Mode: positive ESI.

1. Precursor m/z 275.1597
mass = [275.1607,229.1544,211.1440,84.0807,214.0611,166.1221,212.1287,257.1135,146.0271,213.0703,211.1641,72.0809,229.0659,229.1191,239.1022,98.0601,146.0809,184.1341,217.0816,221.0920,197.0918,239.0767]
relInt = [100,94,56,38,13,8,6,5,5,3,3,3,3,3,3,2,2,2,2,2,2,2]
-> C12H23N2O5+; most likely C12H22N2O5 as [M+H]+. No structure assigned. Likely class: Carboxylic acids and derivatives. It comes off at 2.8 min.
Peak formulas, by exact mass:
- 275.1607: precursor
- 229.1544: C11H21N2O3+ (loss of CH2O2)
- 212.1287: C11H18NO3+ (loss of CH5NO2)
- 211.1440: C11H19N2O2+ (loss of CH2O2 + H2O)
- 166.1221: C10H16NO+
- 84.0807: C5H10N+

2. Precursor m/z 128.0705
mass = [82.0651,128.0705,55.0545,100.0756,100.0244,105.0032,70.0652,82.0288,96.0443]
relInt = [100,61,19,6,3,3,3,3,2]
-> Ion formula C6H10NO2+; adduct and structure open. It comes off at 2.5 min.
Peak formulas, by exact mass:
- 128.0705: precursor
- 100.0756: C5H10NO+ (loss of CO)
- 82.0651: C5H8N+ (loss of CH2O2)
- 55.0545: C4H7+ (loss of C2H3NO2)

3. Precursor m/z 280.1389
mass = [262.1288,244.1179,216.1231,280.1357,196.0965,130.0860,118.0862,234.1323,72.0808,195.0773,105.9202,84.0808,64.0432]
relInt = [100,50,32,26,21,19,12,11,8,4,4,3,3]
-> C11H22NO7+; most likely C11H21NO7 as [M+H]+. No structure assigned. Likely class: Carboxylic acids and derivatives. It comes off at 2.8 min.
Structure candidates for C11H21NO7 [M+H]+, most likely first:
- N-(1-Deoxy-1-fructosyl)valine, CC(C)C(NCC1(O)OC(CO)C(O)C1O)C(=O)O 0.15
- CC(C)C(NCC(=O)C(O)C(O)C(O)CO)C(=O)O 0.08
- N-(1-deoxy-fructopyranos-1-yl)-valine betaine, CC(C)C(NCC1(O)OCC(O)C(O)C1O)C(=O)O 0.07
- something else 0.70
Peak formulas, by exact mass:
- 280.1357: precursor
- 262.1288: C11H20NO6+ (loss of H2O)
- 244.1179: C11H18NO5+ (loss of 2 H2O)
- 216.1231: C10H18NO4+ (loss of CH2O2 + H2O)
- 196.0965: C10H14NO3+ (loss of CH8O4)
- 130.0860: C6H12NO2+
- 118.0862: C5H12NO2+
- 72.0808: C4H10N+

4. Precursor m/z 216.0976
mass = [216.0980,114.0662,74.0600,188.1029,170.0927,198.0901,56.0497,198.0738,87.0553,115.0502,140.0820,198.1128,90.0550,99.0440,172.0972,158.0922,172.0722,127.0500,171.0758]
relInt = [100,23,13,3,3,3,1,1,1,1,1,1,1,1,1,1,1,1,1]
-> C8H14N3O4+; most likely C8H13N3O4 as [M+H]+. No structure assigned. It comes off at 2.6 min.
Peak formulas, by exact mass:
- 216.0980: precursor
- 188.1029: C7H14N3O3+ (loss of CO)
- 170.0927: C7H12N3O2+ (loss of CH2O2)
- 115.0502: C4H7N2O2+
- 114.0662: C4H8N3O+
- 87.0553: C3H7N2O+
- 74.0600: C3H8NO+
- 56.0497: C3H6N+

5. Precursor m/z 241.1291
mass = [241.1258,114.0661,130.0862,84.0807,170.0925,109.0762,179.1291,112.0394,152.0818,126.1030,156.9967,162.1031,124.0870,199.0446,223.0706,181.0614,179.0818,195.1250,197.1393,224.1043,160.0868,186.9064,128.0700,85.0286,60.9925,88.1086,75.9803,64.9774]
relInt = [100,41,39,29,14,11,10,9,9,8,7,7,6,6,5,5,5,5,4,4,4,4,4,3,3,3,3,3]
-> Not annotated. It comes off at 2.4 min.

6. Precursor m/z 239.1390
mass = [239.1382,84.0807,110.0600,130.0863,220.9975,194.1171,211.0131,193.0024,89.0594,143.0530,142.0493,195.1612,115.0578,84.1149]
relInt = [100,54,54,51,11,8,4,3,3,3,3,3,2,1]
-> C12H19N2O3+; most likely C12H18N2O3 as [M+H]+. No structure assigned. It comes off at 2.9 min.
Structure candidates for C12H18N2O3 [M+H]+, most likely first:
- 2-amino-6-(2-methyl-4-oxopyridin-1-yl)hexanoic acid, Cc1cc(=O)ccn1CCCCC(N)C(=O)O 0.13
- NC(CCCCNc1ccc(O)cc1)C(=O)O (in silico) 0.03
- something else 0.84
Peak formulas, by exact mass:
- 239.1382: precursor
- 194.1171: C11H16NO2+ (loss of CH3NO)
- 142.0493: C6H8NO3+ (loss of C6H11N)
- 130.0863: C6H12NO2+
- 110.0600: C6H8NO+
- 84.0807: C5H10N+

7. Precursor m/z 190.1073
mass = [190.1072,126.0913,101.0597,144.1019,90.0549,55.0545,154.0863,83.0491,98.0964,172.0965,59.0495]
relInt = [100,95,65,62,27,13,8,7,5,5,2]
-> Ion formula C8H16NO4+; adduct and structure open. Likely class: Carboxylic acids and derivatives. It comes off at 2.8 min.
Peak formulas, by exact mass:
- 190.1072: precursor
- 172.0965: C8H14NO3+ (loss of H2O)
- 154.0863: C8H12NO2+ (loss of 2 H2O)
- 144.1019: C7H14NO2+ (loss of CH2O2)
- 126.0913: C7H12NO+ (loss of CH2O2 + H2O)
- 101.0597: C5H9O2+ (loss of C3H7NO2)
- 98.0964: C6H12N+ (loss of C2H4O4)
- 90.0549: C3H8NO2+
- 83.0491: C5H7O+
- 55.0545: C4H7+

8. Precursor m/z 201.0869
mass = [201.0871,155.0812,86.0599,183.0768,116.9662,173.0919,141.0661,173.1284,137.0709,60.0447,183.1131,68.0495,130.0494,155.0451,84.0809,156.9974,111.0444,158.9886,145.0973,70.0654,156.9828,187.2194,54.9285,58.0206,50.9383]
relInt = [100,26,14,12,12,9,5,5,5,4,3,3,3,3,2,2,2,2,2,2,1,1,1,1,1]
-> Ion formula C8H13N2O4+; adduct and structure open. Likely class: Carboxylic acids and derivatives. It comes off at 2.5 min.
Peak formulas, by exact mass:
- 201.0871: precursor
- 183.0768: C8H11N2O3+ (loss of H2O)
- 173.0919: C7H13N2O3+ (loss of CO)
- 155.0812: C7H11N2O2+ (loss of CH2O2)
- 155.0451: C6H7N2O3+ (loss of C2H6O)
- 145.0973: C6H13N2O2+ (loss of C2O2)
- 141.0661: C6H9N2O2+ (loss of C2H4O2)
- 137.0709: C7H9N2O+ (loss of CH2O2 + H2O)
- 130.0494: C5H8NO3+ (loss of C3H5NO)
- 111.0444: C6H7O2+ (loss of C2H6N2O2)
- 86.0599: C4H8NO+
- 84.0809: C5H10N+
- 70.0654: C4H8N+
- 68.0495: C4H6N+
- 60.0447: C2H6NO+

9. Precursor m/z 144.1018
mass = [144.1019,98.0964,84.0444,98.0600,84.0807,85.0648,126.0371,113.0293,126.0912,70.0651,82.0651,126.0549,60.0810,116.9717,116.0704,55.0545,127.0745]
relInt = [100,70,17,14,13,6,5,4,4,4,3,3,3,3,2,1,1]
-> Ion formula C7H14NO2+; adduct and structure open. It comes off at 2.6 min.
Peak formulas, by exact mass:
- 144.1019: precursor
- 126.0912: C7H12NO+ (loss of H2O)
- 98.0964: C6H12N+ (loss of CH2O2)
- 98.0600: C5H8NO+ (loss of C2H6O)
- 85.0648: C5H9O+ (loss of C2H5NO)
- 84.0807: C5H10N+ (loss of C2H4O2)
- 84.0444: C4H6NO+ (loss of C3H8O)
- 82.0651: C5H8N+ (loss of C2H6O2)
- 70.0651: C4H8N+ (loss of C3H6O2)
- 60.0810: C3H10N+ (loss of C4H4O2)

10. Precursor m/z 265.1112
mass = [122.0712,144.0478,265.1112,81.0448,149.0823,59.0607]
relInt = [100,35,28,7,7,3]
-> Ion formula C12H17N4OS+; adduct and structure open. It comes off at 2.6 min.
Peak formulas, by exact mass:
- 265.1112: precursor
- 149.0823: C7H9N4+
- 144.0478: C6H10NOS+
- 122.0712: C6H8N3+
- 81.0448: C4H5N2+

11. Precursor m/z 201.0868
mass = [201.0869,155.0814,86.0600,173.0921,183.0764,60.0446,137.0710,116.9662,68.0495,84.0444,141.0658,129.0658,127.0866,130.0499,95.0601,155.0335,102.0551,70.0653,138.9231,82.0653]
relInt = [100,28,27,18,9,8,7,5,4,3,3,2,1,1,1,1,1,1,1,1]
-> C8H13N2O4+; most likely C8H12N2O4 as [M+H]+. No structure assigned. Likely class: Carboxylic acids and derivatives. It comes off at 2.4 min.
Structure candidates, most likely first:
- O=C1C(CO)N=C(O)C2CC(O)CN12 as [M+H]+ 0.27
- 1-acetyl-3-(hydroxymethyl)-6-methylpiperazine-2,5-dione, CC(=O)N1C(=O)C(CO)NC(=O)C1C as [M+H]+ 0.04
- Serinyl-Hydroxyproline, NC(CO)C(=O)N1CC(O)CC1C(=O)O as [M+H-H2O]+ 0.04
- Hydroxyprolyl-Serine, O=C(O)C(CO)NC(=O)C1CC(O)CN1 as [M+H-H2O]+ 0.03
- something else 0.62
Peak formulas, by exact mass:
- 201.0869: precursor
- 183.0764: C8H11N2O3+ (loss of H2O)
- 173.0921: C7H13N2O3+ (loss of CO)
- 155.0814: C7H11N2O2+ (loss of CH2O2)
- 141.0658: C6H9N2O2+ (loss of C2H4O2)
- 137.0710: C7H9N2O+ (loss of CH2O2 + H2O)
- 130.0499: C5H8NO3+ (loss of C3H5NO)
- 129.0658: C5H9N2O2+ (loss of C3H4O2)
- 127.0866: C6H11N2O+ (loss of C2H2O3)
- 86.0600: C4H8NO+
- 84.0444: C4H6NO+
- 68.0495: C4H6N+
- 60.0446: C2H6NO+

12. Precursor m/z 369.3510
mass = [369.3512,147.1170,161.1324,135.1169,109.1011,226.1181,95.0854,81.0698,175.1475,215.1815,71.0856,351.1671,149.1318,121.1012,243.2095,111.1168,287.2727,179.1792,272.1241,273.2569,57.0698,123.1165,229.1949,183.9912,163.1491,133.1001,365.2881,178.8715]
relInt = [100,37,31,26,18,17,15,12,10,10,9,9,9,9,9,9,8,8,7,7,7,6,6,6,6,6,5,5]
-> Ion formula C27H45+; adduct and structure open. It comes off at 2.5 min.
Peak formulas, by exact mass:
- 369.3512: precursor
- 287.2727: C21H35+ (loss of C6H10)
- 273.2569: C20H33+ (loss of C7H12)
- 229.1949: C17H25+
- 179.1792: C13H23+
- 175.1475: C13H19+
- 161.1324: C12H17+
- 149.1318: C11H17+
- 147.1170: C11H15+
- 135.1169: C10H15+
- 133.1001: C10H13+
- 123.1165: C9H15+
- 121.1012: C9H13+
- 111.1168: C8H15+
- 109.1011: C8H13+
- 95.0854: C7H11+
- 81.0698: C6H9+
- 71.0856: C5H11+
- 57.0698: C4H9+

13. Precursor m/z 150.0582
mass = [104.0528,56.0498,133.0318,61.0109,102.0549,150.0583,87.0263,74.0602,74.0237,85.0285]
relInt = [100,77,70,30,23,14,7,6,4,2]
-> Neutral formula C5H11NO2S ([M+H]+); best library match Methionine, SMILES CSCCC(N)C(=O)O. Compound class: Carboxylic acids and derivatives. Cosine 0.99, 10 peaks. It comes off at 2.7 min.
Peak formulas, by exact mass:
- 150.0583: precursor
- 133.0318: C5H9O2S+ (loss of NH3)
- 104.0528: C4H10NS+ (loss of CH2O2)
- 102.0549: C4H8NO2+ (loss of CH4S)
- 87.0263: C4H7S+ (loss of CH5NO2)
- 85.0285: C4H5O2+ (loss of CH7NS)
- 74.0602: C3H8NO+ (loss of C2H4OS)
- 74.0237: C2H4NO2+ (loss of C3H8S)
- 61.0109: C2H5S+ (loss of C3H7NO2)
- 56.0498: C3H6N+ (loss of C2H6O2S)

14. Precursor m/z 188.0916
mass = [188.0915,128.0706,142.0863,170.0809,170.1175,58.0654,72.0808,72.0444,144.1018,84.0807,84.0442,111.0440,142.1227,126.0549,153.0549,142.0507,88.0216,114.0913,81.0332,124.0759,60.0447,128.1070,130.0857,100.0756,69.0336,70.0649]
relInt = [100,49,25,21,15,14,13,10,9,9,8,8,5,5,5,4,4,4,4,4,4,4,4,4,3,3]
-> Ion formula C8H14NO4+; adduct and structure open. It comes off at 2.7 min.
Peak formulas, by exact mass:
- 188.0915: precursor
- 170.0809: C8H12NO3+ (loss of H2O)
- 153.0549: C8H9O3+ (loss of H2O + NH3)
- 144.1018: C7H14NO2+ (loss of CO2)
- 142.0863: C7H12NO2+ (loss of CH2O2)
- 142.0507: C6H8NO3+ (loss of C2H6O)
- 130.0857: C6H12NO2+ (loss of C2H2O2)
- 128.0706: C6H10NO2+ (loss of C2H4O2)
- 126.0549: C6H8NO2+ (loss of C2H6O2)
- 124.0759: C7H10NO+ (loss of CH2O2 + H2O)
- 114.0913: C6H12NO+ (loss of C2H2O3)
- 111.0440: C6H7O2+ (loss of C2H7NO2)
- 100.0756: C5H10NO+ (loss of C3H4O3)
- 84.0807: C5H10N+
- 84.0442: C4H6NO+
- 81.0332: C5H5O+
- 72.0808: C4H10N+
- 72.0444: C3H6NO+
- 70.0649: C4H8N+
- 69.0336: C4H5O+
- 60.0447: C2H6NO+
- 58.0654: C3H8N+

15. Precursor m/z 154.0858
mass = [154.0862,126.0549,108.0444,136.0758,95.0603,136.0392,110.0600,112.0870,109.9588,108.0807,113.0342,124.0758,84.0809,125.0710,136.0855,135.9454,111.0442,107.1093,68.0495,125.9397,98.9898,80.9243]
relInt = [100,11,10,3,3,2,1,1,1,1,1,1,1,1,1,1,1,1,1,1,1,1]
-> Ion formula C8H12NO2+; adduct and structure open. It comes off at 2.9 min.
Peak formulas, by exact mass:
- 154.0862: precursor
- 136.0758: C8H10NO+ (loss of H2O)
- 126.0549: C6H8NO2+ (loss of C2H4)
- 124.0758: C7H10NO+ (loss of CH2O)
- 111.0442: C6H7O2+ (loss of C2H5N)
- 110.0600: C6H8NO+ (loss of C2H4O)
- 108.0807: C7H10N+ (loss of CH2O2)
- 108.0444: C6H6NO+ (loss of C2H6O)
- 84.0809: C5H10N+ (loss of C3H2O2)
- 68.0495: C4H6N+ (loss of C4H6O2)

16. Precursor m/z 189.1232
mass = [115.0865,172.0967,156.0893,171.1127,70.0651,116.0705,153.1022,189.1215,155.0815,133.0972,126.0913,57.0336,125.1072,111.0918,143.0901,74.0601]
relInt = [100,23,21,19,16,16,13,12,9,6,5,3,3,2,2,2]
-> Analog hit: 3-hydroxybutyroyl ornithine | CC(O)CC(=O)NC(CCCN)C(=O)O | [M+H]+ | delta -30.0106 | -CH2O. Likely C8H16N2O3, observed as [M+H]+. The formula is firmer than the structure. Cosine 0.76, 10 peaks. It comes off at 2.5 min.
Peak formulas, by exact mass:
- 189.1215: precursor
- 172.0967: C8H14NO3+ (loss of NH3)
- 171.1127: C8H15N2O2+ (loss of H2O)
- 153.1022: C8H13N2O+ (loss of 2 H2O)
- 133.0972: C5H13N2O2+ (loss of C3H4O)
- 126.0913: C7H12NO+ (loss of CH5NO2)
- 116.0705: C5H10NO2+ (loss of C3H7NO)
- 115.0865: C5H11N2O+ (loss of C3H6O2)
- 70.0651: C4H8N+
- 57.0336: C3H5O+

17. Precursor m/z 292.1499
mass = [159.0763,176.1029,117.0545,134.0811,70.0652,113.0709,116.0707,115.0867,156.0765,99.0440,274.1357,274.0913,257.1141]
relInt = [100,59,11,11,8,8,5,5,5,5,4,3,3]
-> Formula C11H21N3O6 ([M+H]+), rings plus double bonds: 3. No structure assigned. It comes off at 2.3 min.
Peak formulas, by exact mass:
- 176.1029: C6H14N3O3+
- 159.0763: C6H11N2O3+
- 156.0765: C6H10N3O2+
- 134.0811: C5H12NO3+
- 117.0545: C5H9O3+
- 116.0707: C5H10NO2+
- 115.0867: C5H11N2O+
- 113.0709: C5H9N2O+
- 99.0440: C5H7O2+
- 70.0652: C4H8N+

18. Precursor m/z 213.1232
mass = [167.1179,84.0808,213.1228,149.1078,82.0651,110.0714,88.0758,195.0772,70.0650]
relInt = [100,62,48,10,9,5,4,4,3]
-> C10H17N2O3+; most likely C10H16N2O3 as [M+H]+. No structure assigned. It comes off at 2.9 min.
Peak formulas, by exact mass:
- 213.1228: precursor
- 167.1179: C9H15N2O+ (loss of CH2O2)
- 149.1078: C9H13N2+ (loss of CH2O2 + H2O)
- 88.0758: C4H10NO+
- 84.0808: C5H10N+
- 82.0651: C5H8N+

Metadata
Sample origin: Homo sapiens
Extract: wet
Method: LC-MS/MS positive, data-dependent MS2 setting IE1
Treatment: omnivore diet
Material: stool
Data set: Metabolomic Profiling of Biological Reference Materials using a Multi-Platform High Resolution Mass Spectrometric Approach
Tags: Metabolomics, Biofluid
